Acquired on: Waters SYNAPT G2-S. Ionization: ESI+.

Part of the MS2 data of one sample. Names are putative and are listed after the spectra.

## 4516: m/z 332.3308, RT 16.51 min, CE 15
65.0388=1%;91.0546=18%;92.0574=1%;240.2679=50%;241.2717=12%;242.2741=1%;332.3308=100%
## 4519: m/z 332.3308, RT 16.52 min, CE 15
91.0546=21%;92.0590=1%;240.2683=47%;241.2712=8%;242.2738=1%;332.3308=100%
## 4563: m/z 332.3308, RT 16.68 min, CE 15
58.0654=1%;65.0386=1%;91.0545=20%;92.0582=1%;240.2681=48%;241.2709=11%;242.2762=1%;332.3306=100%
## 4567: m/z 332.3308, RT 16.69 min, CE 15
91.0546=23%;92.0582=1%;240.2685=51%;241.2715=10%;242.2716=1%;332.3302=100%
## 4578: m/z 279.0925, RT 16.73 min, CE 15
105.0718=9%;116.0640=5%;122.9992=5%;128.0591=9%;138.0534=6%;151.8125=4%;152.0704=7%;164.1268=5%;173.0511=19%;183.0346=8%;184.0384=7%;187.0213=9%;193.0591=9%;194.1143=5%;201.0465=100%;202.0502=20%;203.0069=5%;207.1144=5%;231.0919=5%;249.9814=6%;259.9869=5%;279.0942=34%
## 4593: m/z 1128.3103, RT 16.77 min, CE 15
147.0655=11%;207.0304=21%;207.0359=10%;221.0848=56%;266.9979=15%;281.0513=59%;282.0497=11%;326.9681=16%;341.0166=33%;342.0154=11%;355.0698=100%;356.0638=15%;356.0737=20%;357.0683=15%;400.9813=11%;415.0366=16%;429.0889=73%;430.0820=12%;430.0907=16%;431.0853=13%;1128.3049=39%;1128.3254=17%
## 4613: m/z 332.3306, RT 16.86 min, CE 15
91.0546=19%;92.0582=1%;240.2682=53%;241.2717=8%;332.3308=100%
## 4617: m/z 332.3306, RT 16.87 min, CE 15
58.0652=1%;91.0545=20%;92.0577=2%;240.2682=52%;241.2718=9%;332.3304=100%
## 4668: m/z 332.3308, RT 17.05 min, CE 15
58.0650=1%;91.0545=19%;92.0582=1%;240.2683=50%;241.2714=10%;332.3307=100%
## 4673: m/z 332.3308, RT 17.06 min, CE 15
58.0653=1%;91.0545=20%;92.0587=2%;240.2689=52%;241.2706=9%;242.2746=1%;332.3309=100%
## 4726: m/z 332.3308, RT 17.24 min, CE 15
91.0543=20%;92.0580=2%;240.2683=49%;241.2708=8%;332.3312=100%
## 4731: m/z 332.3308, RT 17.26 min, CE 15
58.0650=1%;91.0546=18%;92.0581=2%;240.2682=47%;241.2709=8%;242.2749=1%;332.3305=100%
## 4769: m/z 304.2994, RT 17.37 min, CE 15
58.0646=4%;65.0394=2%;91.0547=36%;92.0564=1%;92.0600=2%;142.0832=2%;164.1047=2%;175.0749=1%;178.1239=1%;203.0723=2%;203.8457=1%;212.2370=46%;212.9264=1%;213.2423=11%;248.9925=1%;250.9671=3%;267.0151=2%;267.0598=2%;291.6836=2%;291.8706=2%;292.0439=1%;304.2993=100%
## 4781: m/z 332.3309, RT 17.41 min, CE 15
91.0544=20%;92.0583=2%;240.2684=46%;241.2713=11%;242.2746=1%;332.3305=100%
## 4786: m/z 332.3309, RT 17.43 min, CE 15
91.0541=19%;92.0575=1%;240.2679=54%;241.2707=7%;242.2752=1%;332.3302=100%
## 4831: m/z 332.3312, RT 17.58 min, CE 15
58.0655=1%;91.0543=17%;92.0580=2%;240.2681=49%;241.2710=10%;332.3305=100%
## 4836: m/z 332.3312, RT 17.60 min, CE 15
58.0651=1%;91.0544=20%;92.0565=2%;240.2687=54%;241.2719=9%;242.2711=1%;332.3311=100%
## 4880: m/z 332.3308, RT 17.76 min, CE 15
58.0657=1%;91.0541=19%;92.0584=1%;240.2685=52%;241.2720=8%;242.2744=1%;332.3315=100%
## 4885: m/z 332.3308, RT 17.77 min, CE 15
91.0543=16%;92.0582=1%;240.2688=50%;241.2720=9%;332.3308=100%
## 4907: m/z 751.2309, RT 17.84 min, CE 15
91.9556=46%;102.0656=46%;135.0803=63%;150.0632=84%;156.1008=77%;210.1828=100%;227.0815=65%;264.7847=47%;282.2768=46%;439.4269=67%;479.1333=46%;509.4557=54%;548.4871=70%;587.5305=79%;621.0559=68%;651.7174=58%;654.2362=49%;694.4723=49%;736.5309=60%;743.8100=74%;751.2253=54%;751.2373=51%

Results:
4516 (332.3308): [M]+ of C23H42N: Benzyl-dimethyl-tetradecylammonium, CCCCCCCCCCCCCC[N+](C)(C)Cc1ccccc1, or an isomer much like it. Class: Benzene and substituted derivatives. Confidence 0.97.
Fragment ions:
  91.0546: C7H7+
  240.2679: C16H34N+ (loss of C7H8)
  332.3308: C23H42N+ (precursor)
Chance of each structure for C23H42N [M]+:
  Benzyl-dimethyl-tetradecylammonium, CCCCCCCCCCCCCC[N+](C)(C)Cc1ccccc1 97%
  something else 3%
4519 (332.3308): [M]+ of C23H42N: Benzyl-dimethyl-tetradecylammonium, CCCCCCCCCCCCCC[N+](C)(C)Cc1ccccc1, or an isomer much like it. Class: Benzene and substituted derivatives.
Fragment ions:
  91.0546: C7H7+
  240.2683: C16H34N+ (loss of C7H8)
  332.3308: C23H42N+ (precursor)
Chance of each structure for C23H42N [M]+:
  Benzyl-dimethyl-tetradecylammonium, CCCCCCCCCCCCCC[N+](C)(C)Cc1ccccc1 97%
  something else 3%
4563 (332.3308): [M]+ of C23H42N: Benzyl-dimethyl-tetradecylammonium, CCCCCCCCCCCCCC[N+](C)(C)Cc1ccccc1, or an isomer much like it. Class: Benzene and substituted derivatives.
Fragment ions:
  91.0545: C7H7+
  240.2681: C16H34N+ (loss of C7H8)
  332.3306: C23H42N+ (precursor)
Chance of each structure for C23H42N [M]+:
  Benzyl-dimethyl-tetradecylammonium, CCCCCCCCCCCCCC[N+](C)(C)Cc1ccccc1 97%
  something else 3%
4567 (332.3308): [M]+ of C23H42N: Benzyl-dimethyl-tetradecylammonium, CCCCCCCCCCCCCC[N+](C)(C)Cc1ccccc1, or an isomer much like it. Class: Benzene and substituted derivatives.
Fragment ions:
  91.0546: C7H7+
  240.2685: C16H34N+ (loss of C7H8)
  332.3302: C23H42N+ (precursor)
Chance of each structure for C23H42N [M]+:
  Benzyl-dimethyl-tetradecylammonium, CCCCCCCCCCCCCC[N+](C)(C)Cc1ccccc1 97%
  something else 3%
4578 (279.0925): [M+H]+ of C18H15OP: Triphenylphosphine oxide, O=P(c1ccccc1)(c1ccccc1)c1ccccc1. Class: Benzene and substituted derivatives. Confidence 1.00.
Fragment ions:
  122.9992: C6H4OP+
  201.0465: C12H10OP+ (*P(=O)(c1ccccc1)c1ccccc1)
  279.0942: C18H16OP+ (precursor)
Chance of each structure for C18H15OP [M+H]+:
  Triphenylphosphine oxide, O=P(c1ccccc1)(c1ccccc1)c1ccccc1 100%
  something else 0%
4593 (1128.3103): No confident match or formula.
4613 (332.3306): [M]+ of C23H42N: Benzyl-dimethyl-tetradecylammonium, CCCCCCCCCCCCCC[N+](C)(C)Cc1ccccc1, or an isomer much like it. Class: Benzene and substituted derivatives.
Fragment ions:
  91.0546: C7H7+
  240.2682: C16H34N+ (loss of C7H8)
  332.3308: C23H42N+ (precursor)
Chance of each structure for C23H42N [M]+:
  Benzyl-dimethyl-tetradecylammonium, CCCCCCCCCCCCCC[N+](C)(C)Cc1ccccc1 97%
  something else 3%
4617 (332.3306): [M]+ of C23H42N: Benzyl-dimethyl-tetradecylammonium, CCCCCCCCCCCCCC[N+](C)(C)Cc1ccccc1, or an isomer much like it. Class: Benzene and substituted derivatives. Confidence 0.97.
Fragment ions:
  91.0545: C7H7+
  240.2682: C16H34N+ (loss of C7H8)
  332.3304: C23H42N+ (precursor)
Chance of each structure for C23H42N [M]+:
  Benzyl-dimethyl-tetradecylammonium, CCCCCCCCCCCCCC[N+](C)(C)Cc1ccccc1 97%
  something else 3%
4668 (332.3308): [M]+ of C23H42N: Benzyl-dimethyl-tetradecylammonium, CCCCCCCCCCCCCC[N+](C)(C)Cc1ccccc1, or an isomer much like it. Class: Benzene and substituted derivatives.
Fragment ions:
  91.0545: C7H7+
  240.2683: C16H34N+ (loss of C7H8)
  332.3307: C23H42N+ (precursor)
Chance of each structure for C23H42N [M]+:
  Benzyl-dimethyl-tetradecylammonium, CCCCCCCCCCCCCC[N+](C)(C)Cc1ccccc1 97%
  something else 3%
4673 (332.3308): [M]+ of C23H42N: Benzyl-dimethyl-tetradecylammonium, CCCCCCCCCCCCCC[N+](C)(C)Cc1ccccc1, or an isomer much like it. Class: Benzene and substituted derivatives.
Fragment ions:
  91.0545: C7H7+
  240.2689: C16H34N+ (loss of C7H8)
  332.3309: C23H42N+ (precursor)
Chance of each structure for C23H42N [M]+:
  Benzyl-dimethyl-tetradecylammonium, CCCCCCCCCCCCCC[N+](C)(C)Cc1ccccc1 97%
  something else 3%
4726 (332.3308): [M]+ of C23H42N: Benzyl-dimethyl-tetradecylammonium, CCCCCCCCCCCCCC[N+](C)(C)Cc1ccccc1, or an isomer much like it. Class: Benzene and substituted derivatives.
Fragment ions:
  91.0543: C7H7+
  240.2683: C16H34N+ (loss of C7H8)
  332.3312: C23H42N+ (precursor)
Chance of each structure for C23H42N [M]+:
  Benzyl-dimethyl-tetradecylammonium, CCCCCCCCCCCCCC[N+](C)(C)Cc1ccccc1 97%
  something else 3%
4731 (332.3308): [M]+ of C23H42N: Benzyl-dimethyl-tetradecylammonium, CCCCCCCCCCCCCC[N+](C)(C)Cc1ccccc1, or an isomer much like it. Class: Benzene and substituted derivatives.
Fragment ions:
  91.0546: C7H7+
  240.2682: C16H34N+ (loss of C7H8)
  332.3305: C23H42N+ (precursor)
Chance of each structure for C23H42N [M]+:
  Benzyl-dimethyl-tetradecylammonium, CCCCCCCCCCCCCC[N+](C)(C)Cc1ccccc1 97%
  something else 3%
4769 (304.2994): [M]+ of C21H38N: Benzododecinium, CCCCCCCCCCCC[N+](C)(C)Cc1ccccc1, or an isomer much like it. Class: Benzene and substituted derivatives. Confidence 0.91.
Fragment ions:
  58.0646: C3H8N+
  65.0394: C5H5+
  91.0547: C7H7+
  212.2370: C14H30N+ (loss of C7H8)
  304.2993: C21H38N+ (precursor)
Chance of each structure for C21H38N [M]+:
  Benzododecinium, CCCCCCCCCCCC[N+](C)(C)Cc1ccccc1 46%
  something else 54%
4781 (332.3309): [M]+ of C23H42N: Benzyl-dimethyl-tetradecylammonium, CCCCCCCCCCCCCC[N+](C)(C)Cc1ccccc1, or an isomer much like it. Class: Benzene and substituted derivatives.
Fragment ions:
  91.0544: C7H7+
  240.2684: C16H34N+ (loss of C7H8)
  332.3305: C23H42N+ (precursor)
Chance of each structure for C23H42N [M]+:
  Benzyl-dimethyl-tetradecylammonium, CCCCCCCCCCCCCC[N+](C)(C)Cc1ccccc1 97%
  something else 3%
4786 (332.3309): [M]+ of C23H42N: Benzyl-dimethyl-tetradecylammonium, CCCCCCCCCCCCCC[N+](C)(C)Cc1ccccc1, or an isomer much like it. Class: Benzene and substituted derivatives.
Fragment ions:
  91.0541: C7H7+
  240.2679: C16H34N+ (loss of C7H8)
  332.3302: C23H42N+ (precursor)
Chance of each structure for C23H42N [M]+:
  Benzyl-dimethyl-tetradecylammonium, CCCCCCCCCCCCCC[N+](C)(C)Cc1ccccc1 97%
  something else 3%
4831 (332.3312): [M]+ of C23H42N: Benzyl-dimethyl-tetradecylammonium, CCCCCCCCCCCCCC[N+](C)(C)Cc1ccccc1, or an isomer much like it. Class: Benzene and substituted derivatives.
Fragment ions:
  91.0543: C7H7+
  240.2681: C16H34N+ (loss of C7H8)
  332.3305: C23H42N+ (precursor)
Chance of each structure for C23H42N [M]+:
  Benzyl-dimethyl-tetradecylammonium, CCCCCCCCCCCCCC[N+](C)(C)Cc1ccccc1 97%
  something else 3%
4836 (332.3312): [M]+ of C23H42N: Benzyl-dimethyl-tetradecylammonium, CCCCCCCCCCCCCC[N+](C)(C)Cc1ccccc1, or an isomer much like it. Class: Benzene and substituted derivatives. Confidence 0.97.
Fragment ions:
  91.0544: C7H7+
  240.2687: C16H34N+ (loss of C7H8)
  332.3311: C23H42N+ (precursor)
Chance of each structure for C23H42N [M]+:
  Benzyl-dimethyl-tetradecylammonium, CCCCCCCCCCCCCC[N+](C)(C)Cc1ccccc1 97%
  something else 3%
4880 (332.3308): [M]+ of C23H42N: Benzyl-dimethyl-tetradecylammonium, CCCCCCCCCCCCCC[N+](C)(C)Cc1ccccc1, or an isomer much like it. Class: Benzene and substituted derivatives.
Fragment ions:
  91.0541: C7H7+
  240.2685: C16H34N+ (loss of C7H8)
  332.3315: C23H42N+ (precursor)
Chance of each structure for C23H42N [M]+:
  Benzyl-dimethyl-tetradecylammonium, CCCCCCCCCCCCCC[N+](C)(C)Cc1ccccc1 97%
  something else 3%
4885 (332.3308): [M]+ of C23H42N: Benzyl-dimethyl-tetradecylammonium, CCCCCCCCCCCCCC[N+](C)(C)Cc1ccccc1, or an isomer much like it. Class: Benzene and substituted derivatives. Confidence 0.97.
Fragment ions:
  91.0543: C7H7+
  240.2688: C16H34N+ (loss of C7H8)
  332.3308: C23H42N+ (precursor)
Chance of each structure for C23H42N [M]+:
  Benzyl-dimethyl-tetradecylammonium, CCCCCCCCCCCCCC[N+](C)(C)Cc1ccccc1 97%
  something else 3%
4907 (751.2309): Unassigned.
